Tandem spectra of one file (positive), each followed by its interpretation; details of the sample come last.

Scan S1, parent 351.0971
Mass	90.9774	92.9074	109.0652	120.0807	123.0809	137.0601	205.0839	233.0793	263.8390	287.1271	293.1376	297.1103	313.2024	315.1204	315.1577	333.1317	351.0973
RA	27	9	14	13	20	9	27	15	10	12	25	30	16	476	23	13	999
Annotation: Unknown. RT = 5.4 min

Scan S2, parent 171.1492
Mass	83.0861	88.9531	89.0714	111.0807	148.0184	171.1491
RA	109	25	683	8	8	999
label	C6H11+ (loss of C3H8N2O)	-	C3H9N2O+ (loss of C6H10)	-	-	C9H19N2O+ (precursor)
Annotation: C9H19N2O+; most likely C9H18N2O as [M+H]+. No structure assigned. Estimated probability 0.94. RT = 5.5 min.
Candidates for C9H18N2O [M+H]+, with the chance of each: 8% 2-amino-N-cyclohexylpropanamide, CC(N)C(=O)NC1CCCCC1; 4% 2-(methylamino)-N-(1-methylcyclopentyl)acetamide, CNCC(=O)NC1(C)CCCC1; 4% 1-Cyclohexyl-3-ethylurea, CCNC(=O)NC1CCCCC1; 84% something else

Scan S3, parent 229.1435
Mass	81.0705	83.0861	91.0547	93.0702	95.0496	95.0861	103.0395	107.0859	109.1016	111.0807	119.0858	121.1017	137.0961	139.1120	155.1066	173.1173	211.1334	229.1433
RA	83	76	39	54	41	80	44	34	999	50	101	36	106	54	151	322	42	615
label	C6H9+	C6H11+	-	C7H9+	C6H7O+	C7H11+	C4H7O3+	-	C8H13+	C7H11O+	C9H11+	-	C9H13O+ (loss of C3H8O3)	C9H15O+ (loss of C3H6O3)	C9H15O2+ (loss of C3H6O2)	C9H17O3+ (loss of C3H4O)	C12H19O3+ (loss of H2O)	C12H21O4+ (precursor)
Annotation: Composition C12H21O4+; not identified further. Estimated probability 1.00. RT = 5.8 min

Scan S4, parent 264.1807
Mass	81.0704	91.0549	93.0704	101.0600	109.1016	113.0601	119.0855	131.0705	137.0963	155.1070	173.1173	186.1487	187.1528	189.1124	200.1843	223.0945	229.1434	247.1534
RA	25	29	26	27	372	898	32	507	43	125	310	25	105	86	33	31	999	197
label	-	-	-	-	C8H13+	C6H9O2+	-	C6H11O3+	C9H13O+	C9H15O2+	C9H17O3+ (loss of C3H9NO2)	-	-	C9H17O4+ (loss of C3H9NO)	-	-	C12H21O4+ (loss of H2O + NH3)	-
Annotation: Ion formula probably C12H26NO5+. This ion alone may not settle the call. Estimated probability 0.76. RT = 5.8 min

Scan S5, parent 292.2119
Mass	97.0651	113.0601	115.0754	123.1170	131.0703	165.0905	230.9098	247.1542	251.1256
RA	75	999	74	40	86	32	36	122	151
label	C6H9O+	C6H9O2+	C6H11O2+	-	C6H11O3+	-	-	C12H23O5+ (loss of C2H7N)	-
Annotation: C14H30NO5+; most likely C14H26O5 as [M+NH4]+. No structure assigned. Estimated probability 0.90. RT = 5.9 min

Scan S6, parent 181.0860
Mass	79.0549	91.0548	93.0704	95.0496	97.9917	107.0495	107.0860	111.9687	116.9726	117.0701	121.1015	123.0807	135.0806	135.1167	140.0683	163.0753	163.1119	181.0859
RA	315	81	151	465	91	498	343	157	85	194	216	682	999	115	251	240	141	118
label	C6H7+	C7H7+ (loss of C3H6O3)	C7H9+ (loss of C3H4O3)	C6H7O+ (loss of C4H6O2)	-	C7H7O+ (loss of C3H6O2)	C8H11+ (loss of C2H2O3)	-	-	C9H9+ (loss of CH2O2 + H2O)	-	C8H11O+ (loss of C2H2O2)	C9H11O+ (loss of CH2O2)	-	-	C10H11O2+ (loss of H2O)	-	C10H13O3+ (precursor)
Annotation: Composition C10H13O3+; not identified further. Estimated probability 1.00. RT = 6.0 min

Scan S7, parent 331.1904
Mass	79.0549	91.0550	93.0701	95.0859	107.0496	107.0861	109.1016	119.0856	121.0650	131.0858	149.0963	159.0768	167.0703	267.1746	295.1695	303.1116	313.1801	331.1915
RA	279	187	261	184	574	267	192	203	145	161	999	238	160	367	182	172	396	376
label	C6H7+	C7H7+	C7H9+	C7H11+	C7H7O+	C8H11+	C8H13+	C9H11+	C8H9O+	C10H11+	C10H13O+	-	C9H11O3+	C19H23O+ (loss of CH2O2 + H2O)	C20H23O2+ (loss of 2 H2O)	-	C20H25O3+ (loss of H2O)	C20H27O4+ (precursor)
Annotation: Composition C20H27O4+; not identified further. Estimated probability 1.00. RT = 6.0 min

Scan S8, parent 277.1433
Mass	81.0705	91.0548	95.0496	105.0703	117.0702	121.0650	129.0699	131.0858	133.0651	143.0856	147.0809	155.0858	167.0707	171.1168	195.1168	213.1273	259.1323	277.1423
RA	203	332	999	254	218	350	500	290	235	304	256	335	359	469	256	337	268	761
label	C6H9+	C7H7+	C6H7O+	C8H9+	C9H9+	C8H9O+	C10H9+	C10H11+	C9H9O+	C11H11+	C10H11O+	C12H11+	C9H11O3+	C13H15+	C15H15+ (loss of CH6O4)	C15H17O+ (loss of CH2O2 + H2O)	-	C16H21O4+ (precursor)
Annotation: Composition C16H21O4+; not identified further. Estimated probability 1.00. RT = 6.2 min

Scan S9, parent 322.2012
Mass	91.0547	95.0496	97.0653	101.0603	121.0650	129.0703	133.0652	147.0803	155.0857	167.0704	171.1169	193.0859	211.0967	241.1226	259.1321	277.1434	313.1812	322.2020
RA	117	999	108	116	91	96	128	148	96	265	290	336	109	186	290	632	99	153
label	C7H7+	C6H7O+	C6H9O+	C5H9O2+	C8H9O+	C10H9+	C9H9O+	C10H11O+	C12H11+	C9H11O3+	C13H15+	C11H13O3+	C11H15O4+	C16H17O2+ (loss of C2H11NO2)	-	C16H21O4+ (loss of C2H7N)	-	C18H28NO4+ (precursor)
Annotation: Composition C18H28NO4+; not identified further. Estimated probability 0.99. RT = 6.3 min

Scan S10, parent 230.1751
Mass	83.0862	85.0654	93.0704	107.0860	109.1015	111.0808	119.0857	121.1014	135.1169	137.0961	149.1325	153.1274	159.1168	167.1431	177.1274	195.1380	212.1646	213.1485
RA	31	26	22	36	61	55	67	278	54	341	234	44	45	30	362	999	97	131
label	-	-	-	-	C8H13+	C7H11O+	C9H11+	C9H13+	C10H15+ (loss of C2H9NO3)	C9H13O+ (loss of C3H11NO2)	C11H17+ (loss of CH7NO3)	C10H17O+ (loss of C2H7NO2)	C12H15+ (loss of H9NO3)	-	C12H17O+ (loss of 2 H2O + NH3)	C12H19O2+ (loss of H2O + NH3)	C12H22NO2+ (loss of H2O)	C12H21O3+ (loss of NH3)
Annotation: C12H24NO3+; most likely C12H20O3 as [M+NH4]+. No structure assigned. Estimated probability 0.97. RT = 6.7 min

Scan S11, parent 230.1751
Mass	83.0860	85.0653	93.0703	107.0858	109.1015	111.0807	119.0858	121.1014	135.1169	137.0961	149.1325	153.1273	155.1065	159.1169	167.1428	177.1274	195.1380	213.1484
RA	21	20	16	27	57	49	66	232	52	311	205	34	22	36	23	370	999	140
label	-	-	-	-	C8H13+	C7H11O+	C9H11+	C9H13+	C10H15+ (loss of C2H9NO3)	C9H13O+ (loss of C3H11NO2)	C11H17+ (loss of CH7NO3)	-	-	-	-	C12H17O+ (loss of 2 H2O + NH3)	C12H19O2+ (loss of H2O + NH3)	C12H21O3+ (loss of NH3)
Annotation: C12H24NO3+; most likely C12H20O3 as [M+NH4]+. No structure assigned. Estimated probability 0.97. RT = 6.8 min

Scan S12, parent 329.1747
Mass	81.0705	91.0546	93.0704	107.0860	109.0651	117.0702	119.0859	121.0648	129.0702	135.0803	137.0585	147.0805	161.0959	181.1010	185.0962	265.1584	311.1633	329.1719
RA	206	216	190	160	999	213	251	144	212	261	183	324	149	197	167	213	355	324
label	C6H9+	C7H7+	C7H9+	C8H11+	C7H9O+	C9H9+	C9H11+	C8H9O+	C10H9+	C9H11O+	-	C10H11O+	C11H13O+	C14H13+	C13H13O+	-	-	C20H25O4+ (precursor)
Annotation: Composition C20H25O4+; not identified further. This ion alone may not settle the call. Estimated probability 0.92. RT = 6.9 min

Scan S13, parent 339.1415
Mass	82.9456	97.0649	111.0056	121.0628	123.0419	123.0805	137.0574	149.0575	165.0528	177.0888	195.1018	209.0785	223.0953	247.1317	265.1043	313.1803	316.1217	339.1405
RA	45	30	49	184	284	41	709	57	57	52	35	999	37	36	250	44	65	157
label	-	-	C3H4NaO3+	C6H10NaO+	C5H8NaO2+	C8H11O+	C6H10NaO2+	C7H10NaO2+	C7H10NaO3+	C9H14NaO2+	-	C9H14NaO4+	-	-	-	-	-	C15H24NaO7+ (precursor)
Annotation: C15H24NaO7+; most likely C15H24O7 as [M+Na]+. No structure assigned. Estimated probability 0.92. RT = 7.0 min

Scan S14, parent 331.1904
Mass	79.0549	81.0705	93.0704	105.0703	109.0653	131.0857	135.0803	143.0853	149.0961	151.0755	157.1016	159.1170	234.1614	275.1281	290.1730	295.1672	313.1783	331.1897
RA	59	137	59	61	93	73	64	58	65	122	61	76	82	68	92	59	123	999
label	C6H7+	C6H9+	C7H9+	C8H9+	C7H9O+	C10H11+	C9H11O+	C11H11+	C10H13O+	C9H11O2+	C12H13+	C12H15+	C15H22O2+•	C16H19O4+ (loss of C4H8)	-	-	-	C20H27O4+ (precursor)
Annotation: Composition C20H27O4+; not identified further. Estimated probability 0.99. RT = 7.2 min

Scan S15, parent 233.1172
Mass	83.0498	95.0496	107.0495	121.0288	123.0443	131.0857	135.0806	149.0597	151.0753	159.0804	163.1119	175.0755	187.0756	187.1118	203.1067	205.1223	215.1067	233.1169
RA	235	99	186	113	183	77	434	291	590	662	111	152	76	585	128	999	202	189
label	C5H7O+	C6H7O+	C7H7O+	C7H5O2+	C7H7O2+	C10H11+	C9H11O+ (loss of C5H6O2)	C9H9O2+ (loss of C5H8O)	C9H11O2+ (loss of C5H6O)	C11H11O+ (loss of C3H6O2)	C11H15O+ (loss of C3H2O2)	C11H11O2+ (loss of C3H6O)	C12H11O2+ (loss of C2H6O)	C13H15O+ (loss of CH2O2)	C13H15O2+ (loss of CH2O)	C13H17O2+ (loss of CO)	C14H15O2+ (loss of H2O)	C14H17O3+ (precursor)
Annotation: Composition C14H17O3+; not identified further. Estimated probability 1.00. RT = 7.3 min.
Candidates for C14H18O4 [M+H-H2O]+, with the chance of each: 13% 2-(4-ethoxyphenyl)oxane-3-carboxylic acid, CCOc1ccc(C2OCCCC2C(=O)O)cc1; 87% something else

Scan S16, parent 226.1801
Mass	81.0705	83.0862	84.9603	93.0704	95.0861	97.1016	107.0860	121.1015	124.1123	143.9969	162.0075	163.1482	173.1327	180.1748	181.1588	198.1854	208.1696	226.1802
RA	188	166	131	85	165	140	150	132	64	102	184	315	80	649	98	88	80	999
label	C6H9+	C6H11+	-	C7H9+	C7H11+	C7H13+	C8H11+	C9H13+	C8H14N+	-	-	C12H19+ (loss of CH5NO2)	C13H17+ (loss of 2 H2O + NH3)	C12H22N+ (loss of CH2O2)	C12H21O+ (loss of CH3NO)	C12H24NO+ (loss of CO)	C13H22NO+ (loss of H2O)	C13H24NO2+ (precursor)
Annotation: Composition C13H24NO2+; not identified further. Estimated probability 1.00. RT = 7.5 min

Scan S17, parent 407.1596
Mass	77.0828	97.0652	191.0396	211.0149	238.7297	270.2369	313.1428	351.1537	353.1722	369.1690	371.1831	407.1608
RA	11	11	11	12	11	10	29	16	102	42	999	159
label	-	-	-	-	-	-	-	-	-	-	C20H28NaO5+ (loss of HCl)	C20H29ClNaO5+ (precursor)
Annotation: C20H29ClNaO5+; most likely C20H29ClO5 as [M+Na]+. No structure assigned. Estimated probability 0.96. RT = 7.5 min

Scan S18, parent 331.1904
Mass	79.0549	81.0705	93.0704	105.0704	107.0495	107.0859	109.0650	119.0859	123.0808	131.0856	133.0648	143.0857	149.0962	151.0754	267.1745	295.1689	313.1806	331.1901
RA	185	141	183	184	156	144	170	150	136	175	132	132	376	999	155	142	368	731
label	C6H7+	C6H9+	C7H9+	C8H9+	C7H7O+	C8H11+	C7H9O+	C9H11+	C8H11O+	C10H11+	C9H9O+	C11H11+	C10H13O+	C9H11O2+	C19H23O+ (loss of CH2O2 + H2O)	-	C20H25O3+ (loss of H2O)	C20H27O4+ (precursor)
Annotation: Composition C20H27O4+; not identified further. Estimated probability 1.00. RT = 7.5 min

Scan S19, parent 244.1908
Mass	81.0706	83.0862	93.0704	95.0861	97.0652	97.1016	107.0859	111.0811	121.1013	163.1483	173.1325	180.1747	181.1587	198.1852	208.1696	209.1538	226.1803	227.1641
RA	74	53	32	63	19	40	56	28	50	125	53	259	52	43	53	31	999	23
label	C6H9+	C6H11+	-	C7H11+	-	C7H13+	C8H11+	-	C9H13+	C12H19+ (loss of CH7NO3)	C13H17+ (loss of H9NO3)	C12H22N+ (loss of CH2O2 + H2O)	C12H21O+ (loss of CH5NO2)	C12H24NO+ (loss of CH2O2)	C13H22NO+ (loss of 2 H2O)	-	C13H24NO2+ (loss of H2O)	-
Annotation: C13H26NO3+; most likely C13H25NO3 as [M+H]+. No structure assigned. Estimated probability 0.99. RT = 7.5 min.
Candidates for C13H25NO3 [M+H]+, with the chance of each: 21% 13-amino-13-oxotridecanoic acid, NC(=O)CCCCCCCCCCCC(=O)O (in silico); 79% something else

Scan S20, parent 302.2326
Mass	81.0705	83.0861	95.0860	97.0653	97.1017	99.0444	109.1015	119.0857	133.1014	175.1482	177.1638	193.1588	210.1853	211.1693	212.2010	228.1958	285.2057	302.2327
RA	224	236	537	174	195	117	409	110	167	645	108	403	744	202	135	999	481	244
label	C6H9+	C6H11+	C7H11+	C6H9O+	C7H13+	C5H7O2+	C8H13+	C9H11+	C10H13+	C13H19+	C13H21+	C13H21O+	C13H24NO+ (loss of C3H8O3)	C13H23O2+ (loss of C3H9NO2)	C13H26NO+ (loss of C3H6O3)	C13H26NO2+ (loss of C3H6O2)	-	C16H32NO4+ (precursor)
Annotation: Ion formula probably C16H32NO4+. Estimated probability 0.82. RT = 7.7 min

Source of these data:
Sample origin: Pseudo-nitzschia multiseries
MS platform: Q Exactive
Study design: Non-targeted metabolomics of cell extracts from several Pseudo-nitzschia diatom species, compared with standards of domoic acid related compounds. The design compares species, with one extract per species.
Method: Q Exactive, positive mode, top5 DDA
Extract: 20% methanol
Material: cell extract
Title: Pseudonitzschia Cell Extracts 191228
